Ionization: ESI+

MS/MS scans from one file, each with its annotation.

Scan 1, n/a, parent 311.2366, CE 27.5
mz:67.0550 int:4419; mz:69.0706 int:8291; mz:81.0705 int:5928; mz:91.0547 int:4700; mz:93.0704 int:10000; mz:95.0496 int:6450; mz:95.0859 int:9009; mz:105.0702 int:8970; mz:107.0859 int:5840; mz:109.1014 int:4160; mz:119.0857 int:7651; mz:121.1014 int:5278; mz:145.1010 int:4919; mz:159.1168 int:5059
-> Ion formula C22H31O+; adduct and structure open.
Peak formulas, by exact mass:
m/z 159.1168 C12H15+ loss of C10H16O
m/z 145.1010 C11H13+ loss of C11H18O
m/z 121.1014 C9H13+ loss of C13H18O
m/z 119.0857 C9H11+ loss of C13H20O
m/z 109.1014 C8H13+
m/z 107.0859 C8H11+
m/z 105.0702 C8H9+
m/z 95.0859 C7H11+
m/z 95.0496 C6H7O+
m/z 93.0704 C7H9+
m/z 91.0547 C7H7+
m/z 81.0705 C6H9+
m/z 69.0706 C5H9+
m/z 67.0550 C5H7+

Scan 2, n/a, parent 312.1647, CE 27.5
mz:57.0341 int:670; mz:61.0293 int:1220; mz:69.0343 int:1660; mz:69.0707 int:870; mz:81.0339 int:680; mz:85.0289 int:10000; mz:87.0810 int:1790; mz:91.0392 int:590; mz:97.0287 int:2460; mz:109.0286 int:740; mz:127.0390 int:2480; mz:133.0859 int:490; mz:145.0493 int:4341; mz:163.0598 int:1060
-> C12H26NO8+; most likely C12H22O8 as [M+NH4]+. No structure assigned.
Peak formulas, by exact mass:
m/z 163.0598 C6H11O5+ loss of C6H15NO3
m/z 145.0493 C6H9O4+ loss of C6H17NO4
m/z 133.0859 C6H13O3+ loss of C6H13NO5
m/z 127.0390 C6H7O3+ loss of C6H19NO5
m/z 109.0286 C6H5O2+
m/z 97.0287 C5H5O2+
m/z 91.0392 C3H7O3+
m/z 87.0810 C5H11O+
m/z 85.0289 C4H5O2+
m/z 81.0339 C5H5O+
m/z 69.0707 C5H9+
m/z 69.0343 C4H5O+
m/z 61.0293 C2H5O2+
m/z 57.0341 C3H5O+

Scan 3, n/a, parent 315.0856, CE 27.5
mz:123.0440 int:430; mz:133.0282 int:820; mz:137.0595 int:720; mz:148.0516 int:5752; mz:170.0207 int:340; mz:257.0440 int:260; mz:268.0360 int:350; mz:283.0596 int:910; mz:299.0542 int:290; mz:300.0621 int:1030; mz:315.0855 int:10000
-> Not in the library, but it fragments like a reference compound (COC(=O)c1ccc2c(c1)C(=O)C(=Cc1ccc(OC)cc1OC)O2) offset by -26.0157 = -C2H2. Formula C17H14O6, [M+H]+. Suggests C2H2 fewer. The scaffold is a hypothesis.
Peak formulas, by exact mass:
m/z 315.0855 precursor
m/z 300.0621 C16H12O6+•
m/z 299.0542 C16H11O6+ loss of CH4
m/z 283.0596 C16H11O5+ loss of CH4O
m/z 257.0440 C14H9O5+ loss of C3H6O
m/z 148.0516 C9H8O2+•
m/z 137.0595 C8H9O2+ loss of C9H6O4
m/z 133.0282 C8H5O2+ loss of C9H10O4
m/z 123.0440 C7H7O2+ loss of C10H8O4

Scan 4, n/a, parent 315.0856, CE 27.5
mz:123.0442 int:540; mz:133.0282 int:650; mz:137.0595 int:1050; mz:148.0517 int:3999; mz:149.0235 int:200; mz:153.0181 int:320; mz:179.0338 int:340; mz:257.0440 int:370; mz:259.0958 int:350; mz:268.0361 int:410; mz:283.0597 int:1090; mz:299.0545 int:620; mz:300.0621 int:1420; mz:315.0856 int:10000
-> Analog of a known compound (COC(=O)c1ccc2c(c1)C(=O)C(=Cc1ccc(OC)cc1OC)O2); mass difference -26.0157, -C2H2. Formula C17H14O6, [M+H]+. Probably C2H2 fewer; the site is not known. Treat the relationship as a lead only.
Peak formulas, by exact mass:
m/z 315.0856 precursor
m/z 300.0621 C16H12O6+•
m/z 299.0545 C16H11O6+ loss of CH4
m/z 283.0597 C16H11O5+ loss of CH4O
m/z 268.0361 C15H8O5+•
m/z 257.0440 C14H9O5+ loss of C3H6O
m/z 179.0338 C9H7O4+ loss of C8H8O2
m/z 153.0181 C7H5O4+ loss of C10H10O2
m/z 148.0517 C9H8O2+•
m/z 137.0595 C8H9O2+ loss of C9H6O4
m/z 133.0282 C8H5O2+ loss of C9H10O4
m/z 123.0442 C7H7O2+ loss of C10H8O4

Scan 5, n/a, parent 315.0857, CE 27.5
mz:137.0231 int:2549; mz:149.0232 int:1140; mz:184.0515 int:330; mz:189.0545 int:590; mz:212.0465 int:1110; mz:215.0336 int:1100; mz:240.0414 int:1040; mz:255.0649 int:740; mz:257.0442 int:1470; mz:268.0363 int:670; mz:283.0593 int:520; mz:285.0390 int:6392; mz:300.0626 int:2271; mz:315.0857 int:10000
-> C17H15O6+; most likely C17H14O6 as [M+H]+. No structure assigned. Likely class: Isoflavonoids.
Peak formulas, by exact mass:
m/z 315.0857 precursor
m/z 300.0626 C16H12O6+•
m/z 285.0390 C15H9O6+ loss of C2H6
m/z 283.0593 C16H11O5+ loss of CH4O
m/z 268.0363 C15H8O5+•
m/z 257.0442 C14H9O5+ loss of C3H6O
m/z 255.0649 C15H11O4+ loss of C2H4O2
m/z 240.0414 C14H8O4+•
m/z 215.0336 C12H7O4+ loss of C5H8O2
m/z 212.0465 C13H8O3+•
m/z 189.0545 C11H9O3+ loss of C6H6O3
m/z 149.0232 C8H5O3+ loss of C9H10O3
m/z 137.0231 C7H5O3+ loss of C10H10O3
Structure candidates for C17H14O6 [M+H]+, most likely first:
COc1cc(-c2coc3cc(O)ccc3c2=O)c(OC)cc1O (in silico) (0.15)
not listed (0.85)

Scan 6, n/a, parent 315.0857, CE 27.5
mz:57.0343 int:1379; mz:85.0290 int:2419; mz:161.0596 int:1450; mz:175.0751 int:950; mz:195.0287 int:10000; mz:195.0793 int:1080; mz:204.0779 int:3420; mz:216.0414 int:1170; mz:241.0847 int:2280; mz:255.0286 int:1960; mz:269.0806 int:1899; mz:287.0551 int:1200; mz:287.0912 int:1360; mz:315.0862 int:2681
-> C17H15O6+; most likely C17H14O6 as [M+H]+. No structure assigned.
Peak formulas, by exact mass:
m/z 315.0862 precursor
m/z 287.0912 C16H15O5+ loss of CO
m/z 287.0551 C15H11O6+ loss of C2H4
m/z 269.0806 C16H13O4+ loss of CH2O2
m/z 216.0414 C12H8O4+•
m/z 204.0779 C12H12O3+•
m/z 195.0287 C9H7O5+ loss of C8H8O
m/z 175.0751 C11H11O2+ loss of C6H4O4
m/z 161.0596 C10H9O2+ loss of C7H6O4
m/z 85.0290 C4H5O2+
m/z 57.0343 C3H5O+

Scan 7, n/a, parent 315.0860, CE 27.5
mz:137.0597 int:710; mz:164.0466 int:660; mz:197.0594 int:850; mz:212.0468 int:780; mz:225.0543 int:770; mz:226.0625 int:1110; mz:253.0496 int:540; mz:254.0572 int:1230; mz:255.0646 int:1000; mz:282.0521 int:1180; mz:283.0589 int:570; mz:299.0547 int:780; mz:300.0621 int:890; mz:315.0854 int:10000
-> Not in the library, but it fragments like Dichotomitin (COc1cc(-c2coc3cc4c(c(O)c3c2=O)OCO4)cc(O)c1OC) offset by -43.9898 = -CO2. That gives C17H14O6 ([M+H]+). The formula is firmer than the structure.
Peak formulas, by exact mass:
m/z 315.0854 precursor
m/z 300.0621 C16H12O6+•
m/z 299.0547 C16H11O6+ loss of CH4
m/z 282.0521 C16H10O5+•
m/z 255.0646 C15H11O4+ loss of C2H4O2
m/z 254.0572 C15H10O4+•
m/z 253.0496 C15H9O4+ loss of C2H6O2
m/z 226.0625 C14H10O3+•
m/z 225.0543 C14H9O3+ loss of C3H6O3
m/z 212.0468 C13H8O3+•
m/z 197.0594 C13H9O2+ loss of C4H6O4
m/z 164.0466 C9H8O3+•

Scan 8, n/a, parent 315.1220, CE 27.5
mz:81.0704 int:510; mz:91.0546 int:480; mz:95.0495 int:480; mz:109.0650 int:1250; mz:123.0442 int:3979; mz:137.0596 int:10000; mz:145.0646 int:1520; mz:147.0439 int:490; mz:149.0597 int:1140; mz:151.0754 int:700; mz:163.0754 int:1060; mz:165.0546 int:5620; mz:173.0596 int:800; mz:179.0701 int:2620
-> C18H19O5+; most likely C18H18O5 as [M+H]+. No structure assigned.
Peak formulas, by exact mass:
m/z 179.0701 C10H11O3+ loss of C8H8O2
m/z 173.0596 C11H9O2+ loss of C7H10O3
m/z 165.0546 C9H9O3+ loss of C9H10O2
m/z 163.0754 C10H11O2+ loss of C8H8O3
m/z 151.0754 C9H11O2+ loss of C9H8O3
m/z 149.0597 C9H9O2+ loss of C9H10O3
m/z 147.0439 C9H7O2+ loss of C9H12O3
m/z 145.0646 C10H9O+ loss of C8H10O4
m/z 137.0596 C8H9O2+ loss of C10H10O3
m/z 123.0442 C7H7O2+ loss of C11H12O3
m/z 109.0650 C7H9O+
m/z 95.0495 C6H7O+
m/z 91.0546 C7H7+
m/z 81.0704 C6H9+

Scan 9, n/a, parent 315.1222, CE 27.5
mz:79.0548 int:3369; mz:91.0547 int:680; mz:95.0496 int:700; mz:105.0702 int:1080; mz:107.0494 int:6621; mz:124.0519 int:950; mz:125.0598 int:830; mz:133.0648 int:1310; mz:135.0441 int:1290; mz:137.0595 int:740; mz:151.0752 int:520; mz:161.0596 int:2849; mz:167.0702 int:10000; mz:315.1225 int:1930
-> C18H19O5+; most likely C18H18O5 as [M+H]+. No structure assigned.
Peak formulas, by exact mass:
m/z 315.1225 precursor
m/z 167.0702 C9H11O3+ loss of C9H8O2
m/z 161.0596 C10H9O2+ loss of C8H10O3
m/z 151.0752 C9H11O2+ loss of C9H8O3
m/z 137.0595 C8H9O2+ loss of C10H10O3
m/z 135.0441 C8H7O2+ loss of C10H12O3
m/z 133.0648 C9H9O+ loss of C9H10O4
m/z 125.0598 C7H9O2+ loss of C11H10O3
m/z 107.0494 C7H7O+
m/z 105.0702 C8H9+
m/z 95.0496 C6H7O+
m/z 91.0547 C7H7+
m/z 79.0548 C6H7+
Structure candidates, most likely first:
3,4,9-Trimethoxypterocarpan, COc1ccc2c(c1)OC1c3ccc(OC)c(OC)c3OCC21 as [M+H]+ (0.05)
COc1ccc2c(c1)OC1c3cc(OC)c(OC)cc3OCC21 as [M+H]+ (0.04)
Duartin (-), COc1ccc(C2COc3c(ccc(O)c3OC)C2)c(OC)c1O as [M+H-H2O]+ (0.03)
not listed (0.88)

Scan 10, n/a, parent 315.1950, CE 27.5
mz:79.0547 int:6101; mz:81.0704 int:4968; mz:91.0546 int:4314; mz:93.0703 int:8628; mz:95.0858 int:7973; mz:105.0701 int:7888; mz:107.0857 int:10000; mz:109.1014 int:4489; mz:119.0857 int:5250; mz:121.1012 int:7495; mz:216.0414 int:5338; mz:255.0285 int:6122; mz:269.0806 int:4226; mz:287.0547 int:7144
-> Ion formula C20H27O3+; adduct and structure open.
Peak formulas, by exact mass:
m/z 121.1012 C9H13+ loss of C11H14O3
m/z 119.0857 C9H11+ loss of C11H16O3
m/z 109.1014 C8H13+
m/z 107.0857 C8H11+
m/z 105.0701 C8H9+
m/z 95.0858 C7H11+
m/z 93.0703 C7H9+
m/z 91.0546 C7H7+
m/z 81.0704 C6H9+
m/z 79.0547 C6H7+

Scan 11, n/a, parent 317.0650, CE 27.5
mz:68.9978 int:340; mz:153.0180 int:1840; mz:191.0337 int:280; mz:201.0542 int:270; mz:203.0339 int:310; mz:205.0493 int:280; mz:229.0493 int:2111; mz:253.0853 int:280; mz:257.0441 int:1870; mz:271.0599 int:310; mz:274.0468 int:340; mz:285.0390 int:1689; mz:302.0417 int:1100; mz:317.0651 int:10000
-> Ion formula C16H13O7+; adduct and structure open.
Peak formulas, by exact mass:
m/z 317.0651 precursor
m/z 302.0417 C15H10O7+•
m/z 285.0390 C15H9O6+ loss of CH4O
m/z 274.0468 C14H10O6+•
m/z 271.0599 C15H11O5+ loss of CH2O2
m/z 257.0441 C14H9O5+ loss of C2H4O2
m/z 229.0493 C13H9O4+ loss of C3H4O3
m/z 205.0493 C11H9O4+ loss of C5H4O3
m/z 203.0339 C11H7O4+ loss of C5H6O3
m/z 201.0542 C12H9O3+ loss of C4H4O4
m/z 191.0337 C10H7O4+ loss of C6H6O3
m/z 153.0180 C7H5O4+ loss of C9H8O3
m/z 68.9978 C3HO2+

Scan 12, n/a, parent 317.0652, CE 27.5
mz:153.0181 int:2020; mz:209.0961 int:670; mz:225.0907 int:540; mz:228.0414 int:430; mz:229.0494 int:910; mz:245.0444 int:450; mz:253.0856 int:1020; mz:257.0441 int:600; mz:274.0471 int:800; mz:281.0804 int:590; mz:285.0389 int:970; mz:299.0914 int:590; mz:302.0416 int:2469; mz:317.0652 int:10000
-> Ion formula C16H13O7+; adduct and structure open. Likely class: Flavonoids.
Peak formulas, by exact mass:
m/z 317.0652 precursor
m/z 302.0416 C15H10O7+•
m/z 285.0389 C15H9O6+ loss of CH4O
m/z 274.0471 C14H10O6+•
m/z 257.0441 C14H9O5+ loss of C2H4O2
m/z 245.0444 C13H9O5+ loss of C3H4O2
m/z 229.0494 C13H9O4+ loss of C3H4O3
m/z 228.0414 C13H8O4+•
m/z 153.0181 C7H5O4+ loss of C9H8O3

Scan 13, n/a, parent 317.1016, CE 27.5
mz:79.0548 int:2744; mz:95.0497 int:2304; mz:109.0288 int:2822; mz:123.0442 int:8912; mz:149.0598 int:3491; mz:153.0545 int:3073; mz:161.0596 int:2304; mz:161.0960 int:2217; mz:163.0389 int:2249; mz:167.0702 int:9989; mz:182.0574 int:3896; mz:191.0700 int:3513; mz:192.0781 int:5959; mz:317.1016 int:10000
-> C17H17O6+; most likely C17H16O6 as [M+H]+. No structure assigned.
Peak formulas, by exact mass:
m/z 317.1016 precursor
m/z 192.0781 C11H12O3+•
m/z 191.0700 C11H11O3+ loss of C6H6O3
m/z 182.0574 C9H10O4+•
m/z 167.0702 C9H11O3+ loss of C8H6O3
m/z 163.0389 C9H7O3+ loss of C8H10O3
m/z 161.0960 C11H13O+ loss of C6H4O5
m/z 161.0596 C10H9O2+ loss of C7H8O4
m/z 153.0545 C8H9O3+ loss of C9H8O3
m/z 149.0598 C9H9O2+ loss of C8H8O4
m/z 123.0442 C7H7O2+ loss of C10H10O4
m/z 109.0288 C6H5O2+
m/z 95.0497 C6H7O+
m/z 79.0548 C6H7+

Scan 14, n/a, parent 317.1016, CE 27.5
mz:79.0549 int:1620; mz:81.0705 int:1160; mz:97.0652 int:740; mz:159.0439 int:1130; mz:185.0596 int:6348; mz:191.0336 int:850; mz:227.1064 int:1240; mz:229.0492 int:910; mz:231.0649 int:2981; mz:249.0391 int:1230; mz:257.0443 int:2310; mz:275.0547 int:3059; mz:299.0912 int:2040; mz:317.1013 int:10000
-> C17H17O6+; most likely C17H16O6 as [M+H]+. No structure assigned.
Peak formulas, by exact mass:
m/z 317.1013 precursor
m/z 299.0912 C17H15O5+ loss of H2O
m/z 275.0547 C14H11O6+ loss of C3H6
m/z 257.0443 C14H9O5+ loss of C3H8O
m/z 249.0391 C12H9O6+ loss of C5H8
m/z 231.0649 C13H11O4+ loss of C4H6O2
m/z 229.0492 C13H9O4+ loss of C4H8O2
m/z 227.1064 C15H15O2+ loss of C2H2O4
m/z 191.0336 C10H7O4+ loss of C7H10O2
m/z 185.0596 C12H9O2+ loss of C5H8O4
m/z 159.0439 C10H7O2+ loss of C7H10O4
m/z 97.0652 C6H9O+
m/z 81.0705 C6H9+
m/z 79.0549 C6H7+

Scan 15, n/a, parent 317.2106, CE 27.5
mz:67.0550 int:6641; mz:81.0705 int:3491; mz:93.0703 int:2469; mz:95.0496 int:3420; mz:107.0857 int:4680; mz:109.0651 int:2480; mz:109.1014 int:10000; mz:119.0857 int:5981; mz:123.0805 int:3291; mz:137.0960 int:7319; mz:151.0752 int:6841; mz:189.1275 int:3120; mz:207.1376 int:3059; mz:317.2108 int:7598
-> C20H29O3+; most likely C20H28O3 as [M+H]+. No structure assigned.
Peak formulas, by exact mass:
m/z 317.2108 precursor
m/z 207.1376 C13H19O2+ loss of C7H10O
m/z 189.1275 C13H17O+ loss of C7H12O2
m/z 151.0752 C9H11O2+ loss of C11H18O
m/z 137.0960 C9H13O+ loss of C11H16O2
m/z 123.0805 C8H11O+ loss of C12H18O2
m/z 119.0857 C9H11+ loss of C11H18O3
m/z 109.1014 C8H13+
m/z 109.0651 C7H9O+
m/z 107.0857 C8H11+
m/z 95.0496 C6H7O+
m/z 93.0703 C7H9+
m/z 81.0705 C6H9+
m/z 67.0550 C5H7+
Structure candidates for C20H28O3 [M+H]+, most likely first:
hydroxyretinoate, CC(C=CC1=C(C)C(O)CCC1(C)C)=CC=CC(C)=CC(=O)O (0.18)
CC(C=CC1=C(C)C(=O)C(O)CC1(C)C)=CC=CC(C)=CCO (0.07)
CC(C=CC=C(C)C=CC(=O)C1(C)CC(O)CC1(C)C)=CC=O (0.05)
CC(C=CC=C(C)C=CC12OC1(C)CC(O)CC2(C)C)=CC=O (in silico) (0.03)
not listed (0.67)

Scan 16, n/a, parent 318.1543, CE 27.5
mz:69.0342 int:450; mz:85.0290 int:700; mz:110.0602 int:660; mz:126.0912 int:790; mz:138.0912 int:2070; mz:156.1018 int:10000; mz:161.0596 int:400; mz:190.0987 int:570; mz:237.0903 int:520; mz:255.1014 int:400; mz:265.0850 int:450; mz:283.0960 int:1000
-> C14H24NO7+; most likely C14H23NO7 as [M+H]+. No structure assigned.
Peak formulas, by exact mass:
m/z 161.0596 C10H9O2+ loss of C4H15NO5
m/z 156.1018 C8H14NO2+ loss of C6H10O5
m/z 138.0912 C8H12NO+ loss of C6H12O6
m/z 126.0912 C7H12NO+ loss of C7H12O6
m/z 110.0602 C6H8NO+
m/z 85.0290 C4H5O2+
m/z 69.0342 C4H5O+

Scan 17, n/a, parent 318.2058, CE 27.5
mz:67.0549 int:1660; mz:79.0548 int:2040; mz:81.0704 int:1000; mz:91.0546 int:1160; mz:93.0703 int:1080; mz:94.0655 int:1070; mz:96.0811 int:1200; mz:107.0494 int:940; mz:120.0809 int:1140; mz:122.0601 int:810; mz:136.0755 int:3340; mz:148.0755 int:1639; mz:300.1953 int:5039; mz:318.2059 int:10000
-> Ion formula C19H28NO3+; adduct and structure open.
Peak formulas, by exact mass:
m/z 318.2059 precursor
m/z 300.1953 C19H26NO2+ loss of H2O
m/z 148.0755 C9H10NO+ loss of C10H18O2
m/z 136.0755 C8H10NO+ loss of C11H18O2
m/z 122.0601 C7H8NO+ loss of C12H20O2
m/z 120.0809 C8H10N+ loss of C11H18O3
m/z 107.0494 C7H7O+
m/z 96.0811 C6H10N+
m/z 94.0655 C6H8N+
m/z 93.0703 C7H9+
m/z 91.0546 C7H7+
m/z 81.0704 C6H9+
m/z 79.0548 C6H7+
m/z 67.0549 C5H7+

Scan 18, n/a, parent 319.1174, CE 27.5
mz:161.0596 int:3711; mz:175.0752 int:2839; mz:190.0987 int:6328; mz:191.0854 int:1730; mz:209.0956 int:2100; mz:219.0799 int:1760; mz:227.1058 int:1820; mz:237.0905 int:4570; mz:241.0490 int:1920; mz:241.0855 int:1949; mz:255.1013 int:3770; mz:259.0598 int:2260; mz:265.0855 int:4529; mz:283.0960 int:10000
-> C17H19O6+; most likely C17H18O6 as [M+H]+. No structure assigned.
Peak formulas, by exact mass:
m/z 283.0960 C17H15O4+ loss of 2 H2O
m/z 265.0855 C17H13O3+ loss of 3 H2O
m/z 259.0598 C14H11O5+ loss of C3H8O
m/z 255.1013 C16H15O3+ loss of CH2O2 + H2O
m/z 241.0855 C15H13O3+ loss of C2H6O3
m/z 241.0490 C14H9O4+ loss of C3H10O2
m/z 237.0905 C16H13O2+ loss of CH6O4
m/z 227.1058 C15H15O2+ loss of C2H4O4
m/z 219.0799 C16H11O+ loss of CH8O5
m/z 209.0956 C15H13O+ loss of C2H6O5
m/z 191.0854 C15H11+ loss of C2H8O6
m/z 190.0987 C12H14O2+•
m/z 175.0752 C11H11O2+ loss of C6H8O4
m/z 161.0596 C10H9O2+ loss of C7H10O4

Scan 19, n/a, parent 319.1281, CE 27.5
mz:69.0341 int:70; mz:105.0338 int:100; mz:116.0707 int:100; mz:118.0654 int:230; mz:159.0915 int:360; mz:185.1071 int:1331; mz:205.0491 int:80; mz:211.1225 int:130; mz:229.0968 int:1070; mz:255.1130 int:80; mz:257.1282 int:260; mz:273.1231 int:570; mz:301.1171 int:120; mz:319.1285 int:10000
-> Tentative composition C16H19N2O5+.
Peak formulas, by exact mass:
m/z 319.1285 precursor
m/z 301.1171 C16H17N2O4+ loss of H2O
m/z 273.1231 C15H17N2O3+ loss of CH2O2
m/z 257.1282 C15H17N2O2+ loss of CH2O3
m/z 255.1130 C15H15N2O2+ loss of CH2O2 + H2O
m/z 229.0968 C13H13N2O2+ loss of C3H6O3
m/z 211.1225 C14H15N2+ loss of C2H4O5
m/z 205.0491 C11H9O4+ loss of C5H10N2O
m/z 185.1071 C12H13N2+ loss of C4H6O5
m/z 159.0915 C10H11N2+ loss of C6H8O5
m/z 118.0654 C8H8N+
m/z 116.0707 C5H10NO2+
m/z 105.0338 C7H5O+
m/z 69.0341 C4H5O+

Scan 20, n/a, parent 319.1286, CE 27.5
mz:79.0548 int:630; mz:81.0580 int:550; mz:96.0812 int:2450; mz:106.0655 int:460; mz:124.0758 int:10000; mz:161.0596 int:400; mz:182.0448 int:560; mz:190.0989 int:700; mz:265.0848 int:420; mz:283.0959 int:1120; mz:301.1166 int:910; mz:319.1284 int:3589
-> Ion formula C16H19N2O5+; adduct and structure open.
Peak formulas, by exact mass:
m/z 319.1284 precursor
m/z 182.0448 C8H8NO4+ loss of C8H11NO
m/z 161.0596 C10H9O2+ loss of C6H10N2O3
m/z 124.0758 C7H10NO+ loss of C9H9NO4
m/z 106.0655 C7H8N+
m/z 96.0812 C6H10N+
m/z 79.0548 C6H7+

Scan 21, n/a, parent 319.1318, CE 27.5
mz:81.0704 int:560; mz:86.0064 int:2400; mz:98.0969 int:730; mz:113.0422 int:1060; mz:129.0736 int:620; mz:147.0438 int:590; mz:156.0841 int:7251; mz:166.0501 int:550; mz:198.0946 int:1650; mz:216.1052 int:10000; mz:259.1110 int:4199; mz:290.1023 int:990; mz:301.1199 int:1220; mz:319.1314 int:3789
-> C13H23N2O5S+; most likely C13H22N2O5S as [M+H]+. No structure assigned. Likely class: Carboxylic acids and derivatives.
Peak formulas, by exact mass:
m/z 319.1314 precursor
m/z 259.1110 C11H19N2O3S+ loss of C2H4O2
m/z 216.1052 C10H18NO2S+ loss of C3H5NO3
m/z 198.0946 C10H16NOS+ loss of C3H7NO4
m/z 166.0501 C8H8NO3+ loss of C5H15NO2S
m/z 156.0841 C8H14NS+ loss of C5H9NO5
m/z 147.0438 C9H7O2+ loss of C4H16N2O3S
m/z 129.0736 C7H13S+ loss of C6H10N2O5
m/z 113.0422 C6H9S+
m/z 98.0969 C6H12N+
m/z 86.0064 C3H4NS+
m/z 81.0704 C6H9+

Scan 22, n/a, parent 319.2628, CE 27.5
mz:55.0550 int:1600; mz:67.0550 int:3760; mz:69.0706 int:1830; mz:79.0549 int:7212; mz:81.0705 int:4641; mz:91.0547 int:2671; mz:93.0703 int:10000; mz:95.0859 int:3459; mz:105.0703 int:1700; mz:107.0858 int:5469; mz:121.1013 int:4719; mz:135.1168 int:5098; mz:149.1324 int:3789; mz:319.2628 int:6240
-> Ion formula C21H35O2+; adduct and structure open.
Peak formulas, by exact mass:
m/z 319.2628 precursor
m/z 149.1324 C11H17+ loss of C10H18O2
m/z 135.1168 C10H15+ loss of C11H20O2
m/z 121.1013 C9H13+ loss of C12H22O2
m/z 107.0858 C8H11+
m/z 105.0703 C8H9+
m/z 95.0859 C7H11+
m/z 93.0703 C7H9+
m/z 91.0547 C7H7+
m/z 81.0705 C6H9+
m/z 79.0549 C6H7+
m/z 69.0706 C5H9+
m/z 67.0550 C5H7+
m/z 55.0550 C4H7+

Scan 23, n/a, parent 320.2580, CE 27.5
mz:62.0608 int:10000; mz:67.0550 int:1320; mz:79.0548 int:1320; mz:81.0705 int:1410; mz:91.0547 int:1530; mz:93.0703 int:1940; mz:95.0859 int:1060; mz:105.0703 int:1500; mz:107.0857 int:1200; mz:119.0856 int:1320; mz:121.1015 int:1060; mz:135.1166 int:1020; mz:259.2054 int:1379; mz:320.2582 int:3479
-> Level 3: NAE 18:4 | C20H33NO2 | [M+H]+. Double-bond position and branching are not determined.
Peak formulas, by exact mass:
m/z 320.2582 precursor
m/z 259.2054 C18H27O+ loss of C2H7NO
m/z 135.1166 C10H15+ loss of C10H19NO2
m/z 121.1015 C9H13+ loss of C11H21NO2
m/z 119.0856 C9H11+
m/z 107.0857 C8H11+
m/z 105.0703 C8H9+
m/z 95.0859 C7H11+
m/z 93.0703 C7H9+
m/z 91.0547 C7H7+
m/z 81.0705 C6H9+
m/z 79.0548 C6H7+
m/z 67.0550 C5H7+
m/z 62.0608 C2H8NO+

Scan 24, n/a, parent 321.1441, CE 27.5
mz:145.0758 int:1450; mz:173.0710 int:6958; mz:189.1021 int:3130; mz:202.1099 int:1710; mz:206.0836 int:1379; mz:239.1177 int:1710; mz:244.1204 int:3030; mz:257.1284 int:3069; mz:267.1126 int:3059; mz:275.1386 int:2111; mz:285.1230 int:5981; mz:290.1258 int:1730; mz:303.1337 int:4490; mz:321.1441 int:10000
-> C16H21N2O5+; most likely C16H20N2O5 as [M+H]+. No structure assigned.
Peak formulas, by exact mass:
m/z 321.1441 precursor
m/z 303.1337 C16H19N2O4+ loss of H2O
m/z 290.1258 C15H18N2O4+•
m/z 285.1230 C16H17N2O3+ loss of 2 H2O
m/z 275.1386 C15H19N2O3+ loss of CH2O2
m/z 267.1126 C16H15N2O2+ loss of 3 H2O
m/z 257.1284 C15H17N2O2+ loss of CH2O2 + H2O
m/z 244.1204 C14H16N2O2+•
m/z 239.1177 C15H15N2O+ loss of CH6O4
m/z 206.0836 C14H10N2+•
m/z 202.1099 C12H14N2O+•
m/z 189.1021 C11H13N2O+ loss of C5H8O4
m/z 173.0710 C10H9N2O+ loss of C6H12O4
m/z 145.0758 C9H9N2+ loss of C7H12O5

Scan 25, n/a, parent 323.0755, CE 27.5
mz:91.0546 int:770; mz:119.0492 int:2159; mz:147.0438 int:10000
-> Ion formula C15H15O8+; adduct and structure open.
Peak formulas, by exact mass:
m/z 147.0438 C9H7O2+ loss of C6H8O6
m/z 119.0492 C8H7O+
m/z 91.0546 C7H7+
Structure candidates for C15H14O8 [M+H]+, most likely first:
O=C(C=Cc1ccc(O)cc1)OC1=C(O)C(C(O)CO)OC1=O (0.08)
O=C(C=Cc1ccc(O)cc1)OC1=C(O)C(=O)OC1C(O)CO (0.05)
not listed (0.87)

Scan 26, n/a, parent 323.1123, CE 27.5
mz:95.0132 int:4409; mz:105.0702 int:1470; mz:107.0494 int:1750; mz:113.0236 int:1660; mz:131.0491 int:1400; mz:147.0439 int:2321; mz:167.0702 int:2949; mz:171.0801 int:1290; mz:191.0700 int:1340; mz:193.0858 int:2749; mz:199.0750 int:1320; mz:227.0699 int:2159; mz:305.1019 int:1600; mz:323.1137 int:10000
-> Precursor ion composition C16H19O7+; no structure assigned.
Peak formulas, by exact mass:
m/z 323.1137 precursor
m/z 305.1019 C16H17O6+ loss of H2O
m/z 227.0699 C14H11O3+ loss of C2H8O4
m/z 199.0750 C13H11O2+ loss of C3H8O5
m/z 193.0858 C11H13O3+ loss of C5H6O4
m/z 191.0700 C11H11O3+ loss of C5H8O4
m/z 171.0801 C12H11O+ loss of C4H8O6
m/z 167.0702 C9H11O3+ loss of C7H8O4
m/z 147.0439 C9H7O2+ loss of C7H12O5
m/z 131.0491 C9H7O+ loss of C7H12O6
m/z 113.0236 C5H5O3+
m/z 107.0494 C7H7O+
m/z 105.0702 C8H9+
m/z 95.0132 C5H3O2+

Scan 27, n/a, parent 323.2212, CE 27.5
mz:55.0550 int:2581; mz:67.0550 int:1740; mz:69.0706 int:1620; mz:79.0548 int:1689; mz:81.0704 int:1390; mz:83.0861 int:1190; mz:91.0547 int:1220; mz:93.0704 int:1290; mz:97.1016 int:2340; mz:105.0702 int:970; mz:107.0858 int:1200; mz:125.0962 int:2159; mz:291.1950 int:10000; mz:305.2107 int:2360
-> Ion formula C19H31O4+; adduct and structure open.
Peak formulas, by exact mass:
m/z 305.2107 C19H29O3+ loss of H2O
m/z 291.1950 C18H27O3+ loss of CH4O
m/z 125.0962 C8H13O+ loss of C11H18O3
m/z 107.0858 C8H11+
m/z 105.0702 C8H9+
m/z 97.1016 C7H13+
m/z 93.0704 C7H9+
m/z 91.0547 C7H7+
m/z 83.0861 C6H11+
m/z 81.0704 C6H9+
m/z 79.0548 C6H7+
m/z 69.0706 C5H9+
m/z 67.0550 C5H7+
m/z 55.0550 C4H7+

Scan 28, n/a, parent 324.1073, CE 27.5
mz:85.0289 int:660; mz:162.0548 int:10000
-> Ion formula C15H18NO7+; adduct and structure open.
Peak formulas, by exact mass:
m/z 162.0548 C9H8NO2+ loss of C6H10O5
m/z 85.0289 C4H5O2+

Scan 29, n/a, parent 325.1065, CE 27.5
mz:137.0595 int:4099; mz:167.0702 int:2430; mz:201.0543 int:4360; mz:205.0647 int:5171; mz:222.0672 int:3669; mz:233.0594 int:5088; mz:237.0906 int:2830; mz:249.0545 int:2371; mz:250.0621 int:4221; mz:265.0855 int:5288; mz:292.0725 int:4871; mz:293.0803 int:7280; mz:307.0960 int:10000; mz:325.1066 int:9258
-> Ion formula C19H17O5+; adduct and structure open.
Peak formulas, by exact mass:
m/z 325.1066 precursor
m/z 307.0960 C19H15O4+ loss of H2O
m/z 293.0803 C18H13O4+ loss of CH4O
m/z 292.0725 C18H12O4+•
m/z 265.0855 C17H13O3+ loss of C2H4O2
m/z 250.0621 C16H10O3+•
m/z 249.0545 C16H9O3+ loss of C3H8O2
m/z 237.0906 C16H13O2+ loss of C3H4O3
m/z 233.0594 C16H9O2+ loss of C3H8O3
m/z 222.0672 C15H10O2+•
m/z 205.0647 C15H9O+ loss of C4H8O4
m/z 201.0543 C12H9O3+ loss of C7H8O2
m/z 167.0702 C9H11O3+ loss of C10H6O2
m/z 137.0595 C8H9O2+ loss of C11H8O3

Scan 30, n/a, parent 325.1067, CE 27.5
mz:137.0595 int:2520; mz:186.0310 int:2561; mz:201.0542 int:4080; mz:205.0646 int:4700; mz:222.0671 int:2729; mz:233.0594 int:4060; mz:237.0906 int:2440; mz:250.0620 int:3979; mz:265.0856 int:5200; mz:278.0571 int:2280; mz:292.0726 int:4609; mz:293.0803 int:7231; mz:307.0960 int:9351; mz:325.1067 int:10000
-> Ion formula C19H17O5+; adduct and structure open.
Peak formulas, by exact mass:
m/z 325.1067 precursor
m/z 307.0960 C19H15O4+ loss of H2O
m/z 293.0803 C18H13O4+ loss of CH4O
m/z 292.0726 C18H12O4+•
m/z 278.0571 C17H10O4+•
m/z 265.0856 C17H13O3+ loss of C2H4O2
m/z 250.0620 C16H10O3+•
m/z 237.0906 C16H13O2+ loss of C3H4O3
m/z 233.0594 C16H9O2+ loss of C3H8O3
m/z 222.0671 C15H10O2+•
m/z 205.0646 C15H9O+ loss of C4H8O4
m/z 201.0542 C12H9O3+ loss of C7H8O2
m/z 186.0310 C11H6O3+•
m/z 137.0595 C8H9O2+ loss of C11H8O3

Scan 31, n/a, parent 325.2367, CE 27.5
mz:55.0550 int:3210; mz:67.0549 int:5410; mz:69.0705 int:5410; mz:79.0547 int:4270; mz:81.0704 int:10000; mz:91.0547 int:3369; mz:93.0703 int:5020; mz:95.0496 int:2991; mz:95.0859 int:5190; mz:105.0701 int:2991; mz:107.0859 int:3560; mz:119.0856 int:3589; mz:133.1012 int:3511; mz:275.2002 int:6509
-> Ion formula C19H33O4+; adduct and structure open.
Peak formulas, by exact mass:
m/z 275.2002 C18H27O2+ loss of CH6O2
m/z 133.1012 C10H13+ loss of C9H20O4
m/z 119.0856 C9H11+
m/z 107.0859 C8H11+
m/z 105.0701 C8H9+
m/z 95.0859 C7H11+
m/z 95.0496 C6H7O+
m/z 93.0703 C7H9+
m/z 91.0547 C7H7+
m/z 81.0704 C6H9+
m/z 79.0547 C6H7+
m/z 69.0705 C5H9+
m/z 67.0549 C5H7+
m/z 55.0550 C4H7+

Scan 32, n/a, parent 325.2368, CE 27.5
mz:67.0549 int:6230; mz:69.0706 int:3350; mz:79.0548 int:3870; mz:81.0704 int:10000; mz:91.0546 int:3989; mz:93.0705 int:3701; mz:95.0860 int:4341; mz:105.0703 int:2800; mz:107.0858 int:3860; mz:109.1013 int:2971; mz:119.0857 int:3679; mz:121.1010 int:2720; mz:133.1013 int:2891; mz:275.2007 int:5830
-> Ion formula C19H33O4+; adduct and structure open.
Peak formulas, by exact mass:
m/z 275.2007 C18H27O2+ loss of CH6O2
m/z 133.1013 C10H13+ loss of C9H20O4
m/z 121.1010 C9H13+
m/z 119.0857 C9H11+
m/z 109.1013 C8H13+
m/z 107.0858 C8H11+
m/z 105.0703 C8H9+
m/z 95.0860 C7H11+
m/z 93.0705 C7H9+
m/z 91.0546 C7H7+
m/z 81.0704 C6H9+
m/z 79.0548 C6H7+
m/z 69.0706 C5H9+
m/z 67.0549 C5H7+

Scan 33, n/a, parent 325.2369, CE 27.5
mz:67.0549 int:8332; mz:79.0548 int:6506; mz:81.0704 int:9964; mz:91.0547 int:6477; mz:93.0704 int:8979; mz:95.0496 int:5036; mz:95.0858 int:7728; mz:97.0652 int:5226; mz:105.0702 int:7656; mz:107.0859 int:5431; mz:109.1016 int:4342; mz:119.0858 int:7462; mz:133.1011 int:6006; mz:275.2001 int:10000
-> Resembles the [M+H-H2O]+ spectrum of FA 18:2;O3 (m/z 311.2217); the precursor differs by +CH2. Ion formula C19H33O4+. Suggests one more CH2 (methylated form or homolog). The scaffold is a hypothesis.
Peak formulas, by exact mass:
m/z 275.2001 C18H27O2+ loss of CH6O2
m/z 133.1011 C10H13+ loss of C9H20O4
m/z 119.0858 C9H11+
m/z 109.1016 C8H13+
m/z 107.0859 C8H11+
m/z 105.0702 C8H9+
m/z 97.0652 C6H9O+
m/z 95.0858 C7H11+
m/z 95.0496 C6H7O+
m/z 93.0704 C7H9+
m/z 91.0547 C7H7+
m/z 81.0704 C6H9+
m/z 79.0548 C6H7+
m/z 67.0549 C5H7+
